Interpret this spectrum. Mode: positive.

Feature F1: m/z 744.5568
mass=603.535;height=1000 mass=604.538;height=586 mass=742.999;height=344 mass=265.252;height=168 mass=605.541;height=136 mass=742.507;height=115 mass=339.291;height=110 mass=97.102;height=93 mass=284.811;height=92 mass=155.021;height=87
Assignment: Main product ions: 603.535 C39H71O4+, 265.252 C18H33O+. [M+H]+ of PE 36:2, C41H78NO8P (rule-based lipid annotation). Observed at 546 s.

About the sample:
Acquired on: impact
Run type: blank
Method: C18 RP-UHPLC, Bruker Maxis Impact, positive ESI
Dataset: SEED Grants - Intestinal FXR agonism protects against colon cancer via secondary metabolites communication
Keywords: SEED Grants, Mouse, GNPS, Metabolomics
